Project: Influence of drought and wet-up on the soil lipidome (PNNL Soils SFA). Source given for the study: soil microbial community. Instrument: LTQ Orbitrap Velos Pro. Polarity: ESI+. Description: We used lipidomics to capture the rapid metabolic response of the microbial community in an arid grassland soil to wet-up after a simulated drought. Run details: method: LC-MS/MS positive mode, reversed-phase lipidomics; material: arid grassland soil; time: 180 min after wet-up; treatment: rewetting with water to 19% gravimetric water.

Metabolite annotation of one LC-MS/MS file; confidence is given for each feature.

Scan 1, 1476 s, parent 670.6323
S (above 25% of base peak)	264.2678 [C18H34N+] 282.2784 [C18H36NO+] 300.2888 [C18H38NO2+] 634.6120 [C41H80NO3+ loss of 2 H2O] 652.6227 [C41H82NO4+ loss of H2O]
M (5-25%)	252.2681 [C17H34N+] 265.2517 [C18H33O+] 268.2629 [C17H34NO+] 318.2994 [C18H40NO3+] 370.3676 [C23H48NO2+] 616.6016 [C41H78NO2+ loss of 3 H2O]
W (below 5%)	270.2779
Assignment: Ion C41H84NO5+, likely [M+H]+ of C41H83NO5; structure open. Estimated probability 1.00.

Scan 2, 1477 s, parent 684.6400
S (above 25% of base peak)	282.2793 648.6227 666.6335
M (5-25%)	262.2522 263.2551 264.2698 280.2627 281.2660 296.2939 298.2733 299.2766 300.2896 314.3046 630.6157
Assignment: Unassigned.

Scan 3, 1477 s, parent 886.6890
S (above 25% of base peak)	91.0537 [C7H7+] 129.0696 [C10H9+] 149.0956 [C10H13O+] 171.1162 [C13H15+] 259.2048 [C18H27O+] 886.6940 [C57H92NO6+ (precursor)]
M (5-25%)	93.0693 [C7H9+] 95.0849 [C7H11+] 105.0694 [C8H9+] 119.0851 [C9H11+] 157.1007 [C12H13+] 257.1894 [C18H25O+] 335.2567 [C21H35O3+] 595.4714 [C39H63O4+]
Assignment: Best ion formula, uncertain: C57H92NO6+.

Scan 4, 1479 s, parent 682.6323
S (above 25% of base peak)	262.2522 [C18H32N+] 280.2626 [C18H34NO+] 298.2733 [C18H36NO2+] 646.6120 [C42H80NO3+ loss of 2 H2O] 664.6213 [C42H82NO4+ loss of H2O]
M (5-25%)	133.1009 [C10H13+] 245.2257 [C18H29+] 263.2362 [C18H31O+] 282.2784 [C18H36NO+] 316.2833 [C18H38NO3+] 384.3829 [C24H50NO2+] 628.6019 [C42H78NO2+ loss of 3 H2O]
W (below 5%)	250.2527 [C17H32N+] 682.6315 [C42H84NO5+ (precursor)]
Assignment: Ion C42H84NO5+, likely [M+H]+ of C42H83NO5; structure open. Class: Sphingolipids. Estimated probability 0.99.

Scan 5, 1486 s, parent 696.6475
S (above 25% of base peak)	262.2523 [C18H32N+] 280.2628 [C18H34NO+] 298.2734 [C18H36NO2+] 660.6284 [C43H82NO3+ loss of 2 H2O] 678.6375 [C43H84NO4+ loss of H2O]
M (5-25%)	95.0849 [C7H11+] 119.0853 [C9H11+] 133.1012 [C10H13+] 245.2251 [C18H29+] 250.2529 [C17H32N+] 263.2369 [C18H31O+] 316.2837 [C18H38NO3+] 398.3974 [C25H52NO2+] 642.6169 [C43H80NO2+ loss of 3 H2O]
Assignment: Ion C43H86NO5+, likely [M+H]+ of C43H85NO5; structure open. Estimated probability 0.99.
